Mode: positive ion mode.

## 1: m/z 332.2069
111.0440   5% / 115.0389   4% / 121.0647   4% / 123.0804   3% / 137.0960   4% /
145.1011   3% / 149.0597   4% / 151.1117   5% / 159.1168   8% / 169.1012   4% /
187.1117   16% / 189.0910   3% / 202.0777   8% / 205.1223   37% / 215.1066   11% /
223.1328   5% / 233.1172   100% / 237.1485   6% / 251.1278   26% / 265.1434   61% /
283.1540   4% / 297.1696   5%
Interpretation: Ion C16H30NO6+, likely [M+NH4]+ of C16H26O6; structure open. Observed at 445 s.
Assigned peaks: 111.0440 C6H7O2+; 115.0389 C5H7O3+; 151.1117 C10H15O+ loss of C6H15NO5; 159.1168 C12H15+ loss of C4H15NO6; 169.1012 C13H13+ loss of C3H17NO6; 187.1117 C13H15O+ loss of C3H15NO5; 205.1223 C13H17O2+ loss of C3H13NO4; 215.1066 C14H15O2+ loss of C2H15NO4; 223.1328 C13H19O3+ loss of C3H11NO3; 233.1172 C14H17O3+ loss of C2H13NO3; 237.1485 C14H21O3+ loss of C2H9NO3; 251.1278 C14H19O4+ loss of C2H11NO2; 265.1434 C15H21O4+ loss of CH9NO2; 283.1540 C15H23O5+ loss of CH7NO; 297.1696 C16H25O5+ loss of H2O + NH3

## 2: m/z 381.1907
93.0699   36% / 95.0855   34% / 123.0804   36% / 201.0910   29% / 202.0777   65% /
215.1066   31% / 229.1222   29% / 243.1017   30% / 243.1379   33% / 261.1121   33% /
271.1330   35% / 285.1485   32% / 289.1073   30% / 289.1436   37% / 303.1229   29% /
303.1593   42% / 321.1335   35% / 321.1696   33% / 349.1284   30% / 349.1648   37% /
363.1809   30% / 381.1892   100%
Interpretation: Ion C20H29O7+, likely [M+H]+ of C20H28O7; structure open. Observed at 445 s.
Assigned peaks: 93.0699 C7H9+; 95.0855 C7H11+; 201.0910 C13H13O2+ loss of C7H16O5; 215.1066 C14H15O2+ loss of C6H14O5; 229.1222 C15H17O2+ loss of C5H12O5; 243.1379 C16H19O2+ loss of C4H10O5; 261.1121 C15H17O4+ loss of C5H12O3; 271.1330 C17H19O3+ loss of C3H10O4; 285.1485 C18H21O3+ loss of C2H8O4; 289.1436 C17H21O4+ loss of C3H8O3; 303.1229 C17H19O5+ loss of C3H10O2; 303.1593 C18H23O4+ loss of C2H6O3; 321.1335 C17H21O6+ loss of C3H8O; 321.1696 C18H25O5+ loss of C2H4O2; 349.1648 C19H25O6+ loss of CH4O; 363.1809 C20H27O6+ loss of H2O; 381.1892 C20H29O7+ precursor

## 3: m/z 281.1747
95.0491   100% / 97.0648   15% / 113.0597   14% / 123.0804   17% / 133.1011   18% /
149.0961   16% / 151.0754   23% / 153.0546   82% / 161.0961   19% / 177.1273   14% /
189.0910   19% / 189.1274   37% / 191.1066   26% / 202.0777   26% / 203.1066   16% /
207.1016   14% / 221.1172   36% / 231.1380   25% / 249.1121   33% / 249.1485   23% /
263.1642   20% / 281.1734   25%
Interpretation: Ion C16H25O4+, likely [M+H]+ of C16H24O4; structure open. Observed at 444 s.
Assigned peaks: 95.0491 C6H7O+ loss of C10H18O3; 97.0648 C6H9O+ loss of C10H16O3; 113.0597 C6H9O2+ loss of C10H16O2; 133.1011 C10H13+ loss of C6H12O4; 149.0961 C10H13O+ loss of C6H12O3; 151.0754 C9H11O2+ loss of C7H14O2; 153.0546 C8H9O3+ loss of C8H16O; 161.0961 C11H13O+ loss of C5H12O3; 177.1273 C12H17O+ loss of C4H8O3; 189.1274 C13H17O+ loss of C3H8O3; 191.1066 C12H15O2+ loss of C4H10O2; 203.1066 C13H15O2+ loss of C3H10O2; 207.1016 C12H15O3+ loss of C4H10O; 221.1172 C13H17O3+ loss of C3H8O; 231.1380 C15H19O2+ loss of CH6O2; 249.1485 C15H21O3+ loss of CH4O; 263.1642 C16H23O3+ loss of H2O; 281.1734 C16H25O4+ precursor

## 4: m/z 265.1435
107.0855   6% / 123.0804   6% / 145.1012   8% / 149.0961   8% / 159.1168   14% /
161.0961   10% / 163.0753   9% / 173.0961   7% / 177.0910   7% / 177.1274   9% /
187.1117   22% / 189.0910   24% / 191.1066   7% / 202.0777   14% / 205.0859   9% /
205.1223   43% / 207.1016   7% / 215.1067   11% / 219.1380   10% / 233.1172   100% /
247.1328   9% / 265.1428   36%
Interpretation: Composition C15H21O4+; not identified further. Co-elutes with scan 1, which gives this ion as a fragment: possibly formed in the source. Observed at 444 s.
Assigned peaks: 107.0855 C8H11+ loss of C7H10O4; 145.1012 C11H13+ loss of C4H8O4; 149.0961 C10H13O+ loss of C5H8O3; 159.1168 C12H15+ loss of C3H6O4; 161.0961 C11H13O+ loss of C4H8O3; 163.0753 C10H11O2+ loss of C5H10O2; 173.0961 C12H13O+ loss of C3H8O3; 177.0910 C11H13O2+ loss of C4H8O2; 177.1274 C12H17O+ loss of C3H4O3; 187.1117 C13H15O+ loss of C2H6O3; 189.0910 C12H13O2+ loss of C3H8O2; 191.1066 C12H15O2+ loss of C3H6O2; 205.0859 C12H13O3+ loss of C3H8O; 205.1223 C13H17O2+ loss of C2H4O2; 207.1016 C12H15O3+ loss of C3H6O; 215.1067 C14H15O2+ loss of CH6O2; 219.1380 C14H19O2+ loss of CH2O2; 233.1172 C14H17O3+ loss of CH4O; 247.1328 C15H19O3+ loss of H2O; 265.1428 C15H21O4+ precursor

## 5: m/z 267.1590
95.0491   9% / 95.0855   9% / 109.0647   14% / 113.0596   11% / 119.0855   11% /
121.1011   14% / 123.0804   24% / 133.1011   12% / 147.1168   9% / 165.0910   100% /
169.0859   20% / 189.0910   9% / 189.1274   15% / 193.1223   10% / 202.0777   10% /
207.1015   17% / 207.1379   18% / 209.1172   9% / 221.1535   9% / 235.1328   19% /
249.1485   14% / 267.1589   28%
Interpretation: Composition C15H23O4+; not identified further. Observed at 442 s.
Assigned peaks: 95.0491 C6H7O+ loss of C9H16O3; 95.0855 C7H11+ loss of C8H12O4; 109.0647 C7H9O+ loss of C8H14O3; 113.0596 C6H9O2+ loss of C9H14O2; 119.0855 C9H11+ loss of C6H12O4; 133.1011 C10H13+ loss of C5H10O4; 147.1168 C11H15+ loss of C4H8O4; 165.0910 C10H13O2+ loss of C5H10O2; 169.0859 C9H13O3+ loss of C6H10O; 189.0910 C12H13O2+ loss of C3H10O2; 189.1274 C13H17O+ loss of C2H6O3; 193.1223 C12H17O2+ loss of C3H6O2; 207.1015 C12H15O3+ loss of C3H8O; 207.1379 C13H19O2+ loss of C2H4O2; 209.1172 C12H17O3+ loss of C3H6O; 221.1535 C14H21O2+ loss of CH2O2; 235.1328 C14H19O3+ loss of CH4O; 249.1485 C15H21O3+ loss of H2O; 267.1589 C15H23O4+ precursor

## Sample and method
Source given for the study: environmental samples
Preparation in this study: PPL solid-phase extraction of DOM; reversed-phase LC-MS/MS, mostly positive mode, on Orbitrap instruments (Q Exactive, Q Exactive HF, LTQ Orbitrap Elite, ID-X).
Sample: extract: PPL solid-phase extraction; method: laboratory 19; material: algae extract 15% in marine DOM
Title: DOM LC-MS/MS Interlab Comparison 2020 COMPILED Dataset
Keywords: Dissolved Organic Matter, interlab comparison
